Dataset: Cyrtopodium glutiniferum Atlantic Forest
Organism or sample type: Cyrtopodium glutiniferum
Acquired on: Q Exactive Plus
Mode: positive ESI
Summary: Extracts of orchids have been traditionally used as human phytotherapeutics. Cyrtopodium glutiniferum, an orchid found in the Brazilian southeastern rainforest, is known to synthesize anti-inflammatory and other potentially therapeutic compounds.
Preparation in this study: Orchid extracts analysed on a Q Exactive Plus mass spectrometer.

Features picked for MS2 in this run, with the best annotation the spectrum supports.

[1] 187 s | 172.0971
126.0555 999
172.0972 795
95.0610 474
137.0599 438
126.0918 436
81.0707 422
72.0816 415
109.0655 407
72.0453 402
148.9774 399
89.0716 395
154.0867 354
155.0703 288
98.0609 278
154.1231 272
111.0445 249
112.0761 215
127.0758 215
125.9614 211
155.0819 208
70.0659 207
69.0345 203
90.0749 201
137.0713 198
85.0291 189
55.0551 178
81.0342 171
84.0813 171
The ion is C8H14NO3+.
Fragment ions: m/z 55.0551 C4H7+; m/z 69.0345 C4H5O+; m/z 70.0659 C4H8N+; m/z 72.0453 C3H6NO+; m/z 72.0816 C4H10N+; m/z 81.0342 C5H5O+; m/z 81.0707 C6H9+; m/z 84.0813 C5H10N+; m/z 85.0291 C4H5O2+; m/z 98.0609 C5H8NO+; m/z 109.0655 C7H9O+; m/z 111.0445 C6H7O2+; m/z 112.0761 C6H10NO+; m/z 126.0555 C6H8NO2+; m/z 126.0918 C7H12NO+; m/z 127.0758 C7H11O2+; m/z 137.0599 C8H9O2+; m/z 154.0867 C8H12NO2+; m/z 155.0703 C8H11O3+; m/z 172.0972 precursor

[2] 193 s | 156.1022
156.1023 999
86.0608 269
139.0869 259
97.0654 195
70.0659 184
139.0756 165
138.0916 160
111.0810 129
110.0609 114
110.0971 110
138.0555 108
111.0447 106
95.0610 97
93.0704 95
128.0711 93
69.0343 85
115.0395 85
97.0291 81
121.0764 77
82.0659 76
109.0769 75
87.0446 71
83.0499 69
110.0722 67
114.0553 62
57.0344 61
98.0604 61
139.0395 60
The ion is C8H14NO2+.
Fragment ions: m/z 57.0344 C3H5O+; m/z 69.0343 C4H5O+; m/z 70.0659 C4H8N+; m/z 82.0659 C5H8N+; m/z 83.0499 C5H7O+; m/z 86.0608 C4H8NO+; m/z 87.0446 C4H7O2+; m/z 93.0704 C7H9+; m/z 97.0291 C5H5O2+; m/z 97.0654 C6H9O+; m/z 98.0604 C5H8NO+; m/z 110.0609 C6H8NO+; m/z 110.0971 C7H12N+; m/z 111.0447 C6H7O2+; m/z 111.0810 C7H11O+; m/z 114.0553 C5H8NO2+; m/z 128.0711 C6H10NO2+; m/z 138.0916 C8H12NO+; m/z 139.0756 C8H11O2+; m/z 156.1023 precursor

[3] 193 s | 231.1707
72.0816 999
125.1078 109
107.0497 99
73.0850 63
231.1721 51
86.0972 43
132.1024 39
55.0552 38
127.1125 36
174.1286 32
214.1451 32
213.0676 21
Ion C11H23N2O3+, likely [M+H]+ of C11H22N2O3; structure open.
Ranked candidates for C11H22N2O3 [M+H]+: Valylleucine, CC(C)CC(NC(=O)C(N)C(C)C)C(=O)O (0.08); ValylIsoleucine, CCC(C)C(NC(=O)C(N)C(C)C)C(=O)O (0.05); something else (0.87)
Fragment ions: m/z 72.0816 C4H10N+; m/z 86.0972 C5H12N+; m/z 107.0497 C7H7O+; m/z 125.1078 C7H13N2+; m/z 231.1721 precursor

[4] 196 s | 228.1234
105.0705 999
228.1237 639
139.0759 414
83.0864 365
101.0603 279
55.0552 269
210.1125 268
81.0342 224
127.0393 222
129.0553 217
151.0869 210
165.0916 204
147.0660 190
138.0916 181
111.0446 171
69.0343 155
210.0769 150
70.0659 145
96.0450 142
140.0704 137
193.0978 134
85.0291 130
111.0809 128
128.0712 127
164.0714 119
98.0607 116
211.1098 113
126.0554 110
The ion is C11H18NO4+.
Fragment ions: m/z 55.0552 C4H7+; m/z 69.0343 C4H5O+; m/z 70.0659 C4H8N+; m/z 81.0342 C5H5O+; m/z 83.0864 C6H11+; m/z 85.0291 C4H5O2+; m/z 96.0450 C5H6NO+; m/z 98.0607 C5H8NO+; m/z 101.0603 C5H9O2+; m/z 105.0705 C8H9+; m/z 111.0446 C6H7O2+; m/z 111.0809 C7H11O+; m/z 126.0554 C6H8NO2+; m/z 127.0393 C6H7O3+; m/z 128.0712 C6H10NO2+; m/z 129.0553 C6H9O3+; m/z 138.0916 C8H12NO+; m/z 139.0759 C8H11O2+; m/z 140.0704 C7H10NO2+; m/z 147.0660 C6H11O4+; m/z 164.0714 C9H10NO2+; m/z 165.0916 C10H13O2+; m/z 228.1237 precursor

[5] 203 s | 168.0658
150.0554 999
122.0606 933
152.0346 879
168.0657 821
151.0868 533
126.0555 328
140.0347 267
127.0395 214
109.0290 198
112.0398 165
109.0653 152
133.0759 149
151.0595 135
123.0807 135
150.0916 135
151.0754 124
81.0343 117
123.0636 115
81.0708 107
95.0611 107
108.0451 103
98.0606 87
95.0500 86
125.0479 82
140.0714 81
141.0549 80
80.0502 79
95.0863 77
The ion is C8H10NO3+.
Fragment ions: m/z 80.0502 C5H6N+; m/z 81.0343 C5H5O+; m/z 81.0708 C6H9+; m/z 95.0500 C6H7O+; m/z 98.0606 C5H8NO+; m/z 108.0451 C6H6NO+; m/z 109.0290 C6H5O2+; m/z 109.0653 C7H9O+; m/z 112.0398 C5H6NO2+; m/z 122.0606 C7H8NO+; m/z 126.0555 C6H8NO2+; m/z 127.0395 C6H7O3+; m/z 140.0347 C6H6NO3+; m/z 140.0714 C7H10NO2+; m/z 141.0549 C7H9O3+; m/z 150.0554 C8H8NO2+; m/z 152.0346 C7H6NO3+; m/z 168.0657 precursor

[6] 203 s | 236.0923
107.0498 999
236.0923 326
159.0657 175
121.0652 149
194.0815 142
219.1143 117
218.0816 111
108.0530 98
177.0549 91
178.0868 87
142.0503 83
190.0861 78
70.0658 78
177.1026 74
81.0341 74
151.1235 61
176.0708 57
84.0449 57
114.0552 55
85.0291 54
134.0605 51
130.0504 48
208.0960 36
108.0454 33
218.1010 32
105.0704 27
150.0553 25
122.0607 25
Best ion formula, uncertain: C12H14NO4+. Possibly formed in the source.
Fragment ions: m/z 70.0658 C4H8N+; m/z 81.0341 C5H5O+; m/z 84.0449 C4H6NO+; m/z 85.0291 C4H5O2+; m/z 107.0498 C7H7O+; m/z 114.0552 C5H8NO2+; m/z 121.0652 C8H9O+; m/z 130.0504 C5H8NO3+; m/z 134.0605 C8H8NO+; m/z 142.0503 C6H8NO3+; m/z 159.0657 C7H11O4+; m/z 176.0708 C10H10NO2+; m/z 177.0549 C10H9O3+; m/z 178.0868 C10H12NO2+; m/z 194.0815 C10H12NO3+; m/z 218.0816 C12H12NO3+; m/z 236.0923 precursor

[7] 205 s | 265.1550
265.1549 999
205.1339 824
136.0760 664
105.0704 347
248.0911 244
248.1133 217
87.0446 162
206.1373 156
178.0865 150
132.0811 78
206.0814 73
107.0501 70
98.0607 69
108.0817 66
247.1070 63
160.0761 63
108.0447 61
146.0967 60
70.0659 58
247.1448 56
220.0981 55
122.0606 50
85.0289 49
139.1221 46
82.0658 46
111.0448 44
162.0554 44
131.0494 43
The ion is C14H21N2O3+.
Fragment ions: m/z 70.0659 C4H8N+; m/z 82.0658 C5H8N+; m/z 85.0289 C4H5O2+; m/z 87.0446 C4H7O2+; m/z 98.0607 C5H8NO+; m/z 105.0704 C8H9+; m/z 107.0501 C7H7O+; m/z 108.0447 C6H6NO+; m/z 108.0817 C7H10N+; m/z 111.0448 C6H7O2+; m/z 122.0606 C7H8NO+; m/z 131.0494 C9H7O+; m/z 132.0811 C9H10N+; m/z 136.0760 C8H10NO+; m/z 146.0967 C10H12N+; m/z 160.0761 C10H10NO+; m/z 162.0554 C9H8NO2+; m/z 178.0865 C10H12NO2+; m/z 205.1339 C12H17N2O+; m/z 206.0814 C11H12NO3+; m/z 220.0981 C12H14NO3+; m/z 247.1448 C14H19N2O2+; m/z 265.1549 precursor

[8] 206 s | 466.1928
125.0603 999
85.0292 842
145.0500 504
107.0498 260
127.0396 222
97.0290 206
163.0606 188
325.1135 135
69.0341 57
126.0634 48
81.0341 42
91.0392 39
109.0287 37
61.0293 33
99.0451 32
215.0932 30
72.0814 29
Ion C19H32NO12+, likely [M+NH4]+ of C19H28O12; structure open.
Fragment ions: m/z 69.0341 C4H5O+; m/z 81.0341 C5H5O+; m/z 85.0292 C4H5O2+; m/z 97.0290 C5H5O2+; m/z 107.0498 C7H7O+; m/z 125.0603 C7H9O2+; m/z 127.0396 C6H7O3+; m/z 145.0500 C6H9O4+; m/z 163.0606 C6H11O5+

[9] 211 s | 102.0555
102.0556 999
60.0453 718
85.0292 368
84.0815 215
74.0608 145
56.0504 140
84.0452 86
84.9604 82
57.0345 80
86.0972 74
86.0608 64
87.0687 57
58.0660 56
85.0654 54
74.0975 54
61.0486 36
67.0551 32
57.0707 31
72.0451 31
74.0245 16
The ion is C4H8NO2+.
Fragment ions: m/z 56.0504 C3H6N+; m/z 57.0345 C3H5O+; m/z 58.0660 C3H8N+; m/z 60.0453 C2H6NO+; m/z 72.0451 C3H6NO+; m/z 74.0608 C3H8NO+; m/z 84.0452 C4H6NO+; m/z 85.0292 C4H5O2+; m/z 102.0556 precursor

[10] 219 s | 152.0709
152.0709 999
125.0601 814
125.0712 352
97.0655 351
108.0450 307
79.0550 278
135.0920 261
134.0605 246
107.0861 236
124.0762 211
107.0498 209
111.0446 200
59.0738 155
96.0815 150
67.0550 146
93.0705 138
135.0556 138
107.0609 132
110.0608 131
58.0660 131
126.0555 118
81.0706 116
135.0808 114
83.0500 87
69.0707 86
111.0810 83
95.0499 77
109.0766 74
The ion is C8H10NO2+.
Fragment ions: m/z 67.0550 C5H7+; m/z 69.0707 C5H9+; m/z 79.0550 C6H7+; m/z 81.0706 C6H9+; m/z 83.0500 C5H7O+; m/z 93.0705 C7H9+; m/z 95.0499 C6H7O+; m/z 96.0815 C6H10N+; m/z 97.0655 C6H9O+; m/z 107.0498 C7H7O+; m/z 108.0450 C6H6NO+; m/z 110.0608 C6H8NO+; m/z 111.0446 C6H7O2+; m/z 124.0762 C7H10NO+; m/z 125.0601 C7H9O2+; m/z 126.0555 C6H8NO2+; m/z 134.0605 C8H8NO+; m/z 152.0709 precursor

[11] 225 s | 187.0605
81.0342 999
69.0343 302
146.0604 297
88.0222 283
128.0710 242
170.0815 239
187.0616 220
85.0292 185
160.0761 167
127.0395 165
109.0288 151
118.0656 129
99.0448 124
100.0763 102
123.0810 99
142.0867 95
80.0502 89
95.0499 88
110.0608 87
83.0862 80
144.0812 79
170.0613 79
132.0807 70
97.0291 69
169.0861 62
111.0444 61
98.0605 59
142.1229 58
The ion is C8H11O5+.
Ranked candidates for C8H12O6 [M+H-H2O]+: CC(=O)OC1C(O)C2COC(O2)C1O (0.13); CC(=O)OC1C2OCC(O2)C(O)C1O (0.12); something else (0.75)
Fragment ions: m/z 69.0343 C4H5O+; m/z 81.0342 C5H5O+; m/z 85.0292 C4H5O2+; m/z 95.0499 C6H7O+; m/z 97.0291 C5H5O2+; m/z 99.0448 C5H7O2+; m/z 109.0288 C6H5O2+; m/z 111.0444 C6H7O2+; m/z 127.0395 C6H7O3+; m/z 187.0616 precursor

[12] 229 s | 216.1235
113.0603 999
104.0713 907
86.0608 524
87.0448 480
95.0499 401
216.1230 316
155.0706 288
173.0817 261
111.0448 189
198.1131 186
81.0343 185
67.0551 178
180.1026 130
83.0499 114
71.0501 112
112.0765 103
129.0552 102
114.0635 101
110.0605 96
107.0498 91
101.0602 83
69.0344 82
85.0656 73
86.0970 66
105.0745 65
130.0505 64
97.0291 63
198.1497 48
The ion is C10H18NO4+.
Fragment ions: m/z 67.0551 C5H7+; m/z 69.0344 C4H5O+; m/z 71.0501 C4H7O+; m/z 81.0343 C5H5O+; m/z 83.0499 C5H7O+; m/z 85.0656 C5H9O+; m/z 86.0608 C4H8NO+; m/z 86.0970 C5H12N+; m/z 87.0448 C4H7O2+; m/z 95.0499 C6H7O+; m/z 97.0291 C5H5O2+; m/z 101.0602 C5H9O2+; m/z 104.0713 C4H10NO2+; m/z 107.0498 C7H7O+; m/z 110.0605 C6H8NO+; m/z 111.0448 C6H7O2+; m/z 112.0765 C6H10NO+; m/z 113.0603 C6H9O2+; m/z 129.0552 C6H9O3+; m/z 130.0505 C5H8NO3+; m/z 155.0706 C8H11O3+; m/z 173.0817 C8H13O4+; m/z 180.1026 C10H14NO2+; m/z 198.1131 C10H16NO3+; m/z 216.1230 precursor

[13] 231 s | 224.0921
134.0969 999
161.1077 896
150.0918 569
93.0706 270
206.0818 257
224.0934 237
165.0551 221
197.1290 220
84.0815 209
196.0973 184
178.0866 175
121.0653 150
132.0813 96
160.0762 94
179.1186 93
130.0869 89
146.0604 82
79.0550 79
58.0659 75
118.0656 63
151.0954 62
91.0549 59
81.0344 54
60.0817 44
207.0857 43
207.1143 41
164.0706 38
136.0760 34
The ion is C11H14NO4+.
Fragment ions: m/z 58.0659 C3H8N+; m/z 60.0817 C3H10N+; m/z 79.0550 C6H7+; m/z 81.0344 C5H5O+; m/z 84.0815 C5H10N+; m/z 91.0549 C7H7+; m/z 93.0706 C7H9+; m/z 118.0656 C8H8N+; m/z 121.0653 C8H9O+; m/z 132.0813 C9H10N+; m/z 134.0969 C9H12N+; m/z 146.0604 C9H8NO+; m/z 150.0918 C9H12NO+; m/z 160.0762 C10H10NO+; m/z 165.0551 C9H9O3+; m/z 178.0866 C10H12NO2+; m/z 196.0973 C10H14NO3+; m/z 206.0818 C11H12NO3+; m/z 224.0934 precursor

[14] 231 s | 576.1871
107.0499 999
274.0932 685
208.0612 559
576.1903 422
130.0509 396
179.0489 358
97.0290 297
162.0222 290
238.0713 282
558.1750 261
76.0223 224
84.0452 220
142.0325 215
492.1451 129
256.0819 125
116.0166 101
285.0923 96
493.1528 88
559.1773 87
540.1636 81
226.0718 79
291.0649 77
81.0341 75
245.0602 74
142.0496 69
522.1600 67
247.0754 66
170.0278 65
Ion C23H34N3O12S+, likely [M+H]+ of C23H33N3O12S; structure open.
Fragment ions: m/z 76.0223 C2H6NS+; m/z 81.0341 C5H5O+; m/z 84.0452 C4H6NO+; m/z 97.0290 C5H5O2+; m/z 107.0499 C7H7O+; m/z 116.0166 C4H6NOS+; m/z 130.0509 C5H8NO3+; m/z 142.0325 C6H8NOS+; m/z 142.0496 C6H8NO3+; m/z 162.0222 C5H8NO3S+; m/z 170.0278 C7H8NO2S+; m/z 179.0489 C5H11N2O3S+; m/z 208.0612 C10H10NO4+; m/z 226.0718 C10H12NO5+; m/z 238.0713 C11H12NO5+; m/z 247.0754 C9H15N2O4S+; m/z 256.0819 C11H14NO6+; m/z 274.0932 C11H16NO7+; m/z 492.1451 C22H26N3O8S+; m/z 576.1903 precursor

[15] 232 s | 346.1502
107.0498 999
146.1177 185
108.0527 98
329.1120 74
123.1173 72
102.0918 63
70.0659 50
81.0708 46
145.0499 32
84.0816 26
Ion C15H24NO8+, likely [M+NH4]+ of C15H20O8; structure open.
Fragment ions: m/z 81.0708 C6H9+; m/z 107.0498 C7H7O+; m/z 123.1173 C9H15+

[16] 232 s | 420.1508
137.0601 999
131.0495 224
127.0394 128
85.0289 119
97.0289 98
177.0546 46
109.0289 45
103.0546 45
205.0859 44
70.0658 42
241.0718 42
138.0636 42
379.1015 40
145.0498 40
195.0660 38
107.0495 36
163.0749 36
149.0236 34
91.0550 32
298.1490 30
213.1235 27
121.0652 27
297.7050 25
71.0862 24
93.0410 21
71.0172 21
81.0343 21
Ion C17H26NO11+, likely [M+NH4]+ of C17H22O11; structure open.
Fragment ions: m/z 85.0289 C4H5O2+; m/z 97.0289 C5H5O2+; m/z 103.0546 C8H7+; m/z 109.0289 C6H5O2+; m/z 127.0394 C6H7O3+; m/z 131.0495 C9H7O+; m/z 137.0601 C8H9O2+; m/z 145.0498 C6H9O4+; m/z 177.0546 C10H9O3+; m/z 241.0718 C11H13O6+

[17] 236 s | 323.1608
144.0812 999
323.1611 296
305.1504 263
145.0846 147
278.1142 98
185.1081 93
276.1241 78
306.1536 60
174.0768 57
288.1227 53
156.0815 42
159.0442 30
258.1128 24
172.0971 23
Ion C16H23N2O5+, likely [M+H]+ of C16H22N2O5; structure open.
Ranked candidates for C16H22N2O5 [M+H]+: OCC1OC(O)C(NCCc2c[nH]c3ccccc23)C(O)C1O (in silico) (0.07); NCCc1cn(C2OC(CO)C(O)C(O)C2O)c2ccccc12 (0.06); OCC1OC(NCCc2c[nH]c3ccccc23)C(O)C(O)C1O (in silico) (0.03); something else (0.84)
Fragment ions: m/z 144.0812 C10H10N+; m/z 156.0815 C11H10N+; m/z 174.0768 C7H12NO4+; m/z 185.1081 C12H13N2+; m/z 276.1241 C15H18NO4+; m/z 305.1504 C16H21N2O4+; m/z 323.1611 precursor

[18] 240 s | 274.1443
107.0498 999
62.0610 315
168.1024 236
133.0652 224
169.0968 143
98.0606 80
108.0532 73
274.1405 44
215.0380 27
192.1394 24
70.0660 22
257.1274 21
Ion C16H20NO3+, likely [M+H]+ of C16H19NO3; structure open.
Ranked candidates for C16H19NO3 [M+H]+: OCCN(Cc1ccccc1O)Cc1ccccc1O (0.32); something else (0.68)
Fragment ions: m/z 62.0610 C2H8NO+; m/z 98.0606 C5H8NO+; m/z 107.0498 C7H7O+; m/z 133.0652 C9H9O+; m/z 168.1024 C9H14NO2+

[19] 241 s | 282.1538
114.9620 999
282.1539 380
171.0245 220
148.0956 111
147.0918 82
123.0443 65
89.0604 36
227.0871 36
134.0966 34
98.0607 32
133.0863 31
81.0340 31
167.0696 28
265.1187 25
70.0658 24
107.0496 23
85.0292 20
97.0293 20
Unassigned.

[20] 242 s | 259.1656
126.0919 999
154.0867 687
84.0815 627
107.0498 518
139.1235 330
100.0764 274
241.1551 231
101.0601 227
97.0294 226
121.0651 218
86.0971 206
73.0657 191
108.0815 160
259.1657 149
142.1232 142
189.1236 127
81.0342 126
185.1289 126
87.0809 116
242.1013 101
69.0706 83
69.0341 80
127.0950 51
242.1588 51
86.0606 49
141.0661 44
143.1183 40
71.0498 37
Ion C12H23N2O4+, likely [M+H]+ of C12H22N2O4; structure open.
Fragment ions: m/z 69.0341 C4H5O+; m/z 69.0706 C5H9+; m/z 73.0657 C4H9O+; m/z 81.0342 C5H5O+; m/z 84.0815 C5H10N+; m/z 86.0606 C4H8NO+; m/z 86.0971 C5H12N+; m/z 87.0809 C5H11O+; m/z 97.0294 C5H5O2+; m/z 100.0764 C5H10NO+; m/z 101.0601 C5H9O2+; m/z 107.0498 C7H7O+; m/z 108.0815 C7H10N+; m/z 121.0651 C8H9O+; m/z 126.0919 C7H12NO+; m/z 139.1235 C8H15N2+; m/z 141.0661 C6H9N2O2+; m/z 142.1232 C8H16NO+; m/z 154.0867 C8H12NO2+; m/z 185.1289 C9H17N2O2+; m/z 189.1236 C8H17N2O3+; m/z 241.1551 C12H21N2O3+; m/z 259.1657 precursor

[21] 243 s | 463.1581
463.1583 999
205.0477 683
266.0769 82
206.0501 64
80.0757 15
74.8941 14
Ion C21H28NaO10+, likely [M+Na]+ of C21H28O10; structure open.
Ranked candidates for C21H28O10 [M+Na]+: COc1cc(C(O)C(CO)Oc2c(OC)cc(C(O)C(O)CO)cc2OC)ccc1O (0.23); something else (0.77)
Fragment ions: m/z 205.0477 C9H10NaO4+; m/z 266.0769 C11H15NaO6+•; m/z 463.1583 precursor

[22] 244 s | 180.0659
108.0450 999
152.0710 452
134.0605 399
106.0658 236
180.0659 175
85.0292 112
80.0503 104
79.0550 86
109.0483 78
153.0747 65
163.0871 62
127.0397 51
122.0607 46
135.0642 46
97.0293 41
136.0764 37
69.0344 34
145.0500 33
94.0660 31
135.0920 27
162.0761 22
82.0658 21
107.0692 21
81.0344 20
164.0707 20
The ion is C9H10NO3+.
Ranked candidates: 2-[2-formyl-5-(hydroxymethyl)pyrrol-1-yl]propanoic acid, CC(C(=O)O)n1c(C=O)ccc1CO as [M+H-H2O]+ (in silico) (0.17); CC1C(=O)OCc2ccc(C=O)n21 as [M+H]+ (0.04); something else (0.79)
Fragment ions: m/z 79.0550 C6H7+; m/z 80.0503 C5H6N+; m/z 85.0292 C4H5O2+; m/z 97.0293 C5H5O2+; m/z 106.0658 C7H8N+; m/z 108.0450 C6H6NO+; m/z 122.0607 C7H8NO+; m/z 127.0397 C6H7O3+; m/z 134.0605 C8H8NO+; m/z 152.0710 C8H10NO2+; m/z 180.0659 precursor
